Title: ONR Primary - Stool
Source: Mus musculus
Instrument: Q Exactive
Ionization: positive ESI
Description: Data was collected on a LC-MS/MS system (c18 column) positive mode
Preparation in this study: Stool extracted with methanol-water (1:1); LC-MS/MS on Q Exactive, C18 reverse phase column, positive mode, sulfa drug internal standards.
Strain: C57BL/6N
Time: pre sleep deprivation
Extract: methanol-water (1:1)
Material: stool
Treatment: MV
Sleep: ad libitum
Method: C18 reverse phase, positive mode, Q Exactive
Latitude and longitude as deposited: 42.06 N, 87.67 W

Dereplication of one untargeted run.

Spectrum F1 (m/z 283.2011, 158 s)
33-100%: 82.0652 [C5H8N+] / 84.0808 [C5H10N+] / 237.1956 [C14H25N2O+ (CH2O2 lost)] / 283.2001 [C15H27N2O3+ precursor]. 8-33%: 98.0600 [C5H8NO+] / 130.0860 [C6H12NO2+] / 219.1849 [C14H23N2+ (CH2O2 + H2O lost)]. 0-8%: 154.1219 [C9H16NO+] / 156.1380 [C9H18NO+] / 202.1584 [C14H20N+ (CH7NO3 lost)].
Interpretation: Composition C15H27N2O3+; not identified further. Likely class: Carboxylic acids and derivatives.

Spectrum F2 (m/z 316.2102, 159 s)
33-100%: 109.1011 [C8H13+] / 316.2111 [C16H30NO5+ precursor]. 8-33%: 60.0810 [C3H10N+] / 85.0284 [C4H5O2+] / 86.0964 [C5H12N+] / 137.0958 [C9H13O+] / 146.0598 [C9H8NO+] / 155.1065 [C9H15O2+]. 0-8%: 157.1332 / 257.1396.
Interpretation: Composition C16H30NO5+; not identified further. Likely class: Fatty Acyls.

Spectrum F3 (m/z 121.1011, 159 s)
33-100%: 67.0545 [C5H7+ (C4H6 lost)] / 79.0543 [C6H7+ (C3H6 lost)] / 93.0698 [C7H9+ (C2H4 lost)] / 121.1010 [C9H13+ precursor]. 8-33%: 91.0541 [C7H7+ (C2H6 lost)]. 0-8%: 55.0546 [C4H7+ (C5H6 lost)] / 94.0732 / 97.0075 / 103.0541 / 105.0699.
Interpretation: Composition C9H13+; not identified further.

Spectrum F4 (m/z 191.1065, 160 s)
33-100%: 131.0853 [C10H11+ (C2H4O2 lost)] / 145.1009 [C11H13+ (CH2O2 lost)] / 149.0959 [C10H13O+ (C2H2O lost)] / 163.1115 [C11H15O+ (CO lost)] / 191.1062 [C12H15O2+ precursor]. 8-33%: 79.0543 [C6H7+] / 119.0853 [C9H11+ (C3H4O2 lost)] / 135.1165 [C10H15+ (C2O2 lost)] / 147.0802 [C10H11O+ (C2H4O lost)] / 173.0959 [C12H13O+ (H2O lost)].
Interpretation: Composition C12H15O2+; not identified further.

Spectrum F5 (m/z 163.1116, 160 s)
33-100%: 135.1165 [C10H15+ (CO lost)] / 163.1114 [C11H15O+ precursor]. 8-33%: 79.0542 [C6H7+ (C5H8O lost)] / 93.0697 [C7H9+ (C4H6O lost)] / 107.0853 [C8H11+ (C3H4O lost)] / 119.0853 [C9H11+ (C2H4O lost)] / 145.1008 [C11H13+ (H2O lost)]. 0-8%: 67.0544 [C5H7+ (C6H8O lost)] / 81.0699 [C6H9+ (C5H6O lost)] / 91.0541 [C7H7+ (C4H8O lost)].
Interpretation: Composition C11H15O+; not identified further.

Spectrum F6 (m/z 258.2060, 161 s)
33-100%: 86.0965 [C5H12N+] / 240.1708 / 258.2065 [C14H28NO3+ precursor]. 8-33%: 84.0810 [C5H10N+] / 87.0441 [C4H7O2+] / 240.1956 [C14H26NO2+ (H2O lost)]. 0-8%: 70.0653 [C4H8N+] / 81.0698 [C6H9+] / 94.9009 / 140.0673.
Interpretation: Ion formula probably C14H28NO3+.

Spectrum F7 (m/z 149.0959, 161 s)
33-100%: 79.0543 [C6H7+ (C4H6O lost)] / 93.0698 [C7H9+ (C3H4O lost)] / 121.1010 [C9H13+ (CO lost)] / 149.0959 [C10H13O+ precursor]. 8-33%: 67.0545 [C5H7+ (C5H6O lost)] / 81.0699 [C6H9+ (C4H4O lost)] / 91.0542 [C7H7+ (C3H6O lost)] / 105.0697 [C8H9+ (C2H4O lost)] / 107.0854 [C8H11+ (C2H2O lost)] / 131.0852 [C10H11+ (H2O lost)].
Interpretation: Composition C10H13O+; not identified further. May be an in-source fragment.

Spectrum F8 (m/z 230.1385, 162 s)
33-100%: 99.0803 [C6H11O+]. 8-33%: 81.0699 [C6H9+] / 109.1011 [C8H13+] / 212.1276 [C11H18NO3+ (H2O lost)] / 230.1384 [C11H20NO4+ precursor]. 0-8%: 70.0654 / 76.0395 [C2H6NO2+] / 156.0656 [C7H10NO3+ (C4H10O lost)] / 166.1220 [C10H16NO+ (CH2O2 + H2O lost)] / 173.1173.
Interpretation: Composition C11H20NO4+; not identified further. Likely class: Carboxylic acids and derivatives.

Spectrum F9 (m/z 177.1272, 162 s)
33-100%: 177.1272 [C12H17O+ precursor]. 8-33%: 91.0541 [C7H7+ (C5H10O lost)] / 93.0698 [C7H9+ (C5H8O lost)] / 107.0853 [C8H11+ (C4H6O lost)] / 117.0698 [C9H9+ (C3H8O lost)] / 119.0490 [C8H7O+ (C4H10 lost)] / 131.0854 [C10H11+ (C2H6O lost)] / 133.1010 [C10H13+ (C2H4O lost)] / 135.1166 [C10H15+ (C2H2O lost)] / 159.1168 [C12H15+ (H2O lost)].
Interpretation: Composition C12H17O+; not identified further.

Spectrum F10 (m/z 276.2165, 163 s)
33-100%: 258.2057 [C14H28NO3+ (H2O lost)] / 276.2163 [C14H30NO4+ precursor]. 8-33%: 81.0698 [C6H9+] / 100.0753 [C5H10NO+] / 101.0598 [C5H9O2+] / 118.0860 [C5H12NO2+] / 141.1270 [C9H17O+] / 174.1122 [C8H16NO3+]. 0-8%: 55.0545 [C4H7+] / 67.0545 [C5H7+].
Interpretation: Ion C14H30NO4+, likely [M+H]+ of C14H29NO4; structure open.

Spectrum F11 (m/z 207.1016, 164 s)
33-100%: 91.0543 [C7H7+] / 119.0853 [C9H11+ (C3H4O3 lost)] / 133.1008 [C10H13+ (C2H2O3 lost)] / 161.0959 [C11H13O+ (CH2O2 lost)] / 207.1000 [C12H15O3+ precursor]. 8-33%: 105.0703 [C8H9+] / 125.0598 / 143.0860 [C11H11+ (CH2O2 + H2O lost)] / 147.0807 [C10H11O+ (C2H4O2 lost)] / 189.0916 [C12H13O2+ (H2O lost)].
Interpretation: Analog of 2-Methyl-3-methoxy-4-phenylbutyric acid (COC(Cc1ccccc1)C(C)C(=O)O); mass difference -2.0157, -H2. So [M+H]+ of C12H14O3. The formula is firmer than the structure.

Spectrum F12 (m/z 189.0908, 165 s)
33-100%: 143.0852 [C11H11+ (CH2O2 lost)] / 161.0960 [C11H13O+ (CO lost)] / 162.0548 / 189.0903 [C12H13O2+ precursor]. 8-33%: 91.0542 [C7H7+ (C5H6O2 lost)] / 105.0697 [C8H9+ (C4H4O2 lost)] / 117.0697 [C9H9+ (C3H4O2 lost)] / 133.1008 [C10H13+ (C2O2 lost)] / 146.0601 / 147.0805 [C10H11O+ (C2H2O lost)].
Interpretation: Composition C12H13O2+; not identified further.
Chance of each structure for C12H14O3 [M+H-H2O]+: 7-(5-oxocyclopenten-1-yl)hept-5-ynoic acid, O=C(O)CCCC#CCC1=CCCC1=O 0.07; 9-butylidene-8,10-dioxatricyclo[4.3.1.01,6]dec-4-en-7-one, CCCC=C1OC(=O)C23C=CCCC12O3 0.03; other 0.90

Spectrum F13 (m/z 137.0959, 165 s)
33-100%: 137.0959 [C9H13O+ precursor]. 8-33%: 67.0546 [C5H7+ (C4H6O lost)] / 91.0541 [C7H7+ (C2H6O lost)] / 93.0698 [C7H9+ (C2H4O lost)] / 95.0853 [C7H11+ (C2H2O lost)] / 109.1011 [C8H13+ (CO lost)] / 119.0853 [C9H11+ (H2O lost)]. 0-8%: 81.0700 [C6H9+ (C3H4O lost)] / 95.0490 [C6H7O+ (C3H6 lost)] / 114.9707.
Interpretation: Composition C9H13O+; not identified further.

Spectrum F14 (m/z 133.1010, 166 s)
33-100%: 91.0541 [C7H7+ (C3H6 lost)] / 105.0698 [C8H9+ (C2H4 lost)] / 133.1010 [C10H13+ precursor]. 8-33%: 86.0963. 0-8%: 67.0544 [C5H7+ (C5H6 lost)] / 72.9372 / 74.0237 / 79.0542 [C6H7+ (C4H6 lost)] / 106.0728 / 131.0850.
Interpretation: Formula only (level 4): ion C10H13+; adduct uncertain. Possibly an in-source product of F9.

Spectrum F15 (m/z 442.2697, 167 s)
33-100%: 72.0809 [C4H10N+] / 206.1172 [C12H16NO2+] / 262.1409 / 442.2721 [C25H36N3O4+ precursor]. 8-33%: 107.0495 [C7H7O+] / 205.1342 [C12H17N2O+]. 0-8%: 203.0529 / 220.1349 / 294.2175 / 425.2418 [C25H33N2O4+ (NH3 lost)].
Interpretation: Ion C25H36N3O4+, likely [M+H]+ of C25H35N3O4; structure open. Likely class: Phenols.
Chance of each structure for C25H35N3O4 [M+H]+: NCCCCN(CCCNC(=O)CCc1ccc(O)cc1)C(=O)CCc1ccc(O)cc1 (in silico) 0.17; O=C(CCc1ccc(O)cc1)NCCCCNCCCNC(=O)CCc1ccc(O)cc1 (in silico) 0.03; other 0.80

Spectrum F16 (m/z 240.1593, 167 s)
33-100%: 69.0701 [C5H9+] / 76.0394 [C2H6NO2+] / 123.1165 [C9H15+] / 137.1320 [C10H17+]. 8-33%: 81.0698 [C6H9+] / 95.0854 [C7H11+] / 109.0649 [C7H9O+] / 165.1267 [C11H17O+ (C2H5NO2 lost)] / 172.0964 [C8H14NO3+ (C5H8 lost)] / 240.1588 [C13H22NO3+ precursor].
Interpretation: Ion C13H22NO3+, likely [M+H]+ of C13H21NO3; structure open. Likely class: Carboxylic acids and derivatives.
Chance of each structure for C13H21NO3 [M+H]+: CC(C)=CCCC(C)=CCC(=O)NCC(=O)O (in silico) 0.10; C=C(C)C(CC=C(C)C)CC(=O)NCC(=O)O (in silico) 0.04; other 0.86

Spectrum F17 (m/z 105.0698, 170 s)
33-100%: 105.0698 [C8H9+ precursor]. 8-33%: 79.0543 [C6H7+ (C2H2 lost)] / 97.0074 / 103.0541. 0-8%: 53.0390 [C4H5+ (C4H4 lost)] / 58.0654 / 78.9973 / 80.0580 / 81.0336 / 95.0489.
Interpretation: Composition C8H9+; not identified further. May be an in-source fragment.

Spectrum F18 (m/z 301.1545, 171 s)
33-100%: 86.0965 [C5H12N+] / 144.0806 [C10H10N+] / 170.0601 [C11H8NO+] / 301.1562 [C17H21N2O3+ precursor]. 8-33%: 74.0239 [C2H4NO2+] / 130.0651 [C9H8N+] / 130.0860 [C6H12NO2+] / 239.0953. 0-8%: 84.0810 [C5H10N+] / 115.1225 [C6H15N2+].
Interpretation: Composition C17H21N2O3+; not identified further.

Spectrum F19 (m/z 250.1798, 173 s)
33-100%: 150.1276 [C10H16N+] / 250.1797 [C15H24NO2+ precursor]. 8-33%: 55.0546 [C4H7+] / 101.0596 [C5H9O2+]. 0-8%: 59.0496 / 69.9316 / 71.0492 / 81.0698 / 83.0491 [C5H7O+] / 147.0800.
Interpretation: Composition C15H24NO2+; not identified further.

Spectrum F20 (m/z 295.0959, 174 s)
33-100%: 267.1015 [C17H15O3+ (CO lost)] / 295.0956 [C18H15O4+ precursor]. 8-33%: 221.0964 [C16H13O+ (C2H2O3 lost)] / 225.0906 [C15H13O2+ (C3H2O2 lost)] / 249.0902 [C17H13O2+ (CH2O2 lost)]. 0-8%: 84.0807 / 107.0492 [C7H7O+] / 173.0597 [C11H9O2+] / 268.1035 / 277.0849 [C18H13O3+ (H2O lost)].
Interpretation: Composition C18H15O4+; not identified further.

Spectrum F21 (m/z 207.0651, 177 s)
33-100%: 91.0540 [C7H7+ benzyl/tropylium] / 119.0489 [C8H7O+ (C3H4O3 lost)] / 147.0439 [C9H7O2+ coumaroyl acylium] / 175.0388 [C10H7O3+ (CH4O lost)] / 207.0648 [C11H11O4+ precursor]. 8-33%: 147.0806 / 147.1173 / 161.0969 / 179.0700 [C10H11O3+ (CO lost)] / 192.0412 [C10H8O4+•].
Interpretation: Neutral formula C11H12O5 ([M+H-H2O]+); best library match Sinapic acid, SMILES COc1cc(C=CC(=O)O)cc(OC)c1O. (Phenylpropanoids and polyketides / Cinnamic acids and derivatives)

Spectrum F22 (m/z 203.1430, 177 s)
33-100%: 119.0854 [C9H11+ (C5H8O lost)] / 159.1167 [C12H15+ (C2H4O lost)]. 8-33%: 160.1200 / 203.1428 [C14H19O+ precursor]. 0-8%: 133.0648 / 133.1009 / 144.0929 / 145.1007 / 157.1015 / 185.1321 [C14H17+ (H2O lost)].
Interpretation: Composition C14H19O+; not identified further.

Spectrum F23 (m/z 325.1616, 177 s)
33-100%: 263.1611 [C14H24NaO3+ (CH2O3 lost)]. 8-33%: 307.1512 [C15H24NaO5+ (H2O lost)] / 325.1612 [C15H26NaO6+ precursor]. 0-8%: 264.1663.
Interpretation: Ion C15H26NaO6+, likely [M+Na]+ of C15H26O6; structure open.

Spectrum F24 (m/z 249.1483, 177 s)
33-100%: 189.1272 [C13H17O+ (C2H4O2 lost)] / 203.1427 [C14H19O+ (CH2O2 lost)] / 231.1377 [C15H19O2+ (H2O lost)] / 249.1479 [C15H21O3+ precursor]. 8-33%: 105.0703 [C8H9+] / 107.0857 [C8H11+] / 119.0858 [C9H11+] / 145.1015 [C11H13+] / 185.1319 [C14H17+ (CH2O2 + H2O lost)] / 221.1544 [C14H21O2+ (CO lost)].
Interpretation: Composition C15H21O3+; not identified further.

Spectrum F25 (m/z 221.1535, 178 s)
33-100%: 161.1322 [C12H17+ (C2H4O2 lost)]. 8-33%: 105.0695 [C8H9+] / 107.0857 [C8H11+] / 119.0854 [C9H11+] / 121.1008 [C9H13+] / 133.1008 [C10H13+ (C4H8O2 lost)] / 159.1164 [C12H15+ (C2H6O2 lost)] / 175.1484 [C13H19+ (CH2O2 lost)] / 203.1424 [C14H19O+ (H2O lost)] / 221.1534 [C14H21O2+ precursor].
Interpretation: Composition C14H21O2+; not identified further. May be an in-source fragment of F24.

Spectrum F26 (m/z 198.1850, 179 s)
33-100%: 57.0339 [C3H5O+] / 91.0541 [C7H7+] / 198.1851 [C12H24NO+ precursor]. 8-33%: 74.0967 / 95.0854 [C7H11+] / 107.0858 [C8H11+ (C4H13NO lost)] / 109.1012 [C8H13+ (C4H11NO lost)] / 180.1745 [C12H22N+ (H2O lost)] / 181.1586 [C12H21O+ (NH3 lost)]. 0-8%: 84.0809.
Interpretation: Composition C12H24NO+; not identified further.

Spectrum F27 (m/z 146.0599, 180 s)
33-100%: 118.0650 [C8H8N+ (CO lost)] / 146.0599 [C9H8NO+ precursor]. 8-33%: 91.0542 [C7H7+ (C2HNO lost)] / 122.0191. 0-8%: 105.0699 / 119.0686 / 119.0850 / 123.9643 / 124.0147 / 128.9505.
Interpretation: Composition C9H8NO+; not identified further. Likely class: Indoles and derivatives.

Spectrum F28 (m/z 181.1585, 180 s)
33-100%: 57.0339 [C3H5O+]. 8-33%: 79.0544 [C6H7+] / 81.0697 [C6H9+] / 91.9121 / 93.0697 [C7H9+ (C5H12O lost)] / 107.0852 [C8H11+ (C4H10O lost)] / 121.1013 [C9H13+ (C3H8O lost)] / 135.0803 / 135.1165 [C10H15+ (C2H6O lost)] / 181.1585 [C12H21O+ precursor].
Interpretation: Composition C12H21O+; not identified further.

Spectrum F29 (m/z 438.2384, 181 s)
33-100%: 147.0437 [C9H7O2+] / 204.1017 [C12H14NO2+] / 292.2008 [C16H26N3O2+] / 438.2379 [C25H32N3O4+ precursor]. 8-33%: 72.0810 [C4H10N+] / 221.1287 [C12H17N2O2+] / 275.1745 [C16H23N2O2+]. 0-8%: 122.0718 / 205.1053 / 274.1910 [C16H24N3O+].
Interpretation: C25H31N3O4, [M+H]+: Dicoumaroyl Spermidine or an isomer (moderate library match). c1cc(O)ccc1C=CC(=O)NCCCNCCCCNC(=O)C=Cc1ccc(O)cc1. (Benzene and substituted derivatives)

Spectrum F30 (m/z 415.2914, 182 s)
33-100%: 72.0809 [C4H10N+] / 86.0964 [C5H12N+] / 157.1334 [C8H17N2O+] / 185.1284 [C9H17N2O2+] / 231.1701 [C11H23N2O3+]. 0-8%: 116.0709 [C5H10NO2+] / 132.1015 [C6H14NO2+] / 185.1644 [C10H21N2O+] / 321.7784 / 397.2564.
Interpretation: Ion C20H39N4O5+, likely [M+H]+ of C20H38N4O5; structure open. Likely class: Polypeptides.
Chance of each structure for C20H38N4O5 [M+H]+: CCC(C)C(NC(=O)C(NC(=O)C(NC(=O)C(C)N)C(C)CC)C(C)C)C(=O)O (in silico) 0.07; CCC(C)C(NC(=O)C(C)N)C(=O)NC(C(=O)NC(CC(C)C)C(=O)O)C(C)C (in silico) 0.03; other 0.90

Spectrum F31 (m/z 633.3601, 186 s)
33-100%: 70.0653 [C4H8N+] / 169.1334 [C9H17N2O+] / 197.1279 [C10H17N2O2+]. 8-33%: 72.0810 [C4H10N+] / 136.0756 [C8H10NO+] / 193.0970 [C10H13N2O2+] / 296.1971 [C15H26N3O3+] / 318.1449 [C16H20N3O4+] / 413.2766. 0-8%: 417.2102.
Interpretation: Ion C31H49N6O8+, likely [M+H]+ of C31H48N6O8; structure open. Likely class: Polypeptides.
Chance of each structure for C31H48N6O8 [M+H]+: CC(C)C(NC(=O)C(NC(=O)C(NC(=O)C1CCCN1C(=O)C(Cc1ccc(O)cc1)NC(=O)CN)C(C)C)C(C)C)C(=O)O (in silico) 0.22; other 0.78

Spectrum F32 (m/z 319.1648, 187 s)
33-100%: 257.1644 [C16H21N2O+ (CH2O3 lost)] / 301.1539 [C17H21N2O3+ (H2O lost)] / 319.1650 [C17H23N2O4+ precursor]. 8-33%: 164.0705 [C9H10NO2+] / 246.1359 [C14H18N2O2+•] / 247.1431 [C14H19N2O2+ (C3H4O2 lost)] / 283.1435 [C17H19N2O2+ (2 H2O lost)] / 302.1590. 0-8%: 162.0915 [C10H12NO+] / 258.1683.
Interpretation: Ion C17H23N2O4+, likely [M+H]+ of C17H22N2O4; structure open.

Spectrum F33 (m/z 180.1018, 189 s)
33-100%: 180.1015 [C10H14NO2+ precursor]. 8-33%: 138.0912 [C8H12NO+ (C2H2O lost)]. 0-8%: 56.9652 / 116.0027 / 116.9711 / 120.0808 [C8H10N+ (C2H4O2 lost)] / 121.0885 [C8H11N+•] / 121.1012 [C9H13+ (CHNO2 lost)] / 134.0123 / 162.0909 [C10H12NO+ (H2O lost)].
Interpretation: Composition C10H14NO2+; not identified further.

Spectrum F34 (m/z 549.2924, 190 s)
33-100%: 116.0702 [C5H10NO2+] / 120.0807 [C8H10N+] / 146.0811 [C6H12NO3+] / 259.1645 [C12H23N2O4+] / 263.1393 [C14H19N2O3+] / 287.1597 [C13H23N2O5+]. 8-33%: 86.0964 [C5H12N+] / 100.0756 [C5H10NO+]. 0-8%: 74.8876 / 91.9131.
Interpretation: Composition C27H41N4O8+; not identified further. Likely class: Carboxylic acids and derivatives.

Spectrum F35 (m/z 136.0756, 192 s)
33-100%: 118.0649 [C8H8N+ (H2O lost)] / 136.0754 [C8H10NO+ precursor]. 8-33%: 67.0545 [C5H7+ (C3H3NO lost)] / 79.0543 [C6H7+ (C2H3NO lost)] / 81.0700 [C6H9+ (C2HNO lost)] / 91.0542 [C7H7+ (CH3NO lost)] / 93.0697 [C7H9+ (HNCO lost)] / 94.0651 [C6H8N+ (C2H2O lost)] / 107.0853. 0-8%: 109.1007.
Interpretation: Composition C8H10NO+; not identified further.

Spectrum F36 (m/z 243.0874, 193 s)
33-100%: 243.0872 [C12H11N4O2+ precursor]. 8-33%: 172.0867 [C10H10N3+ (C2HNO2 lost)] / 216.0766 [C11H10N3O2+ (HCN lost)]. 0-8%: 173.0898 / 190.0969 / 198.0657 [C11H8N3O+ (CH3NO lost)] / 200.0813 [C11H10N3O+ (HNCO lost)] / 217.0797 / 218.0918.
Interpretation: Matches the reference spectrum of lumichrome. Formula C12H10N4O2, ion [M+H]+, structure Cc1cc2nc3[nH]c(=O)[nH]c(=O)c3nc2cc1C. Belongs to Organoheterocyclic compounds / Pteridines and derivatives.

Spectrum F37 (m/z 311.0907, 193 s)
33-100%: 247.0748 [C17H11O2+ (CH2O2 + H2O lost)] / 311.0904 [C18H15O5+ precursor]. 8-33%: 211.0753 [C14H11O2+] / 237.0899 [C16H13O2+ (C2H2O3 lost)] / 265.0842. 0-8%: 107.0491 [C7H7O+] / 145.0641 / 219.0801 [C16H11O+ (C2H4O4 lost)] / 248.0780 / 249.0897.
Interpretation: Composition C18H15O5+; not identified further.

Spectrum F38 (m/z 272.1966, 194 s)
33-100%: 272.1962 [C13H26N3O3+ precursor]. 8-33%: 87.0442 [C4H7O2+] / 100.1119 [C6H14N+] / 254.1863 [C13H24N3O2+ (H2O lost)]. 0-8%: 81.0694 [C6H9+] / 105.0695 [C8H9+] / 133.1007 [C10H13+] / 145.0997 / 146.0924 [C5H12N3O2+] / 243.1748.
Interpretation: Ion formula probably C13H26N3O3+.
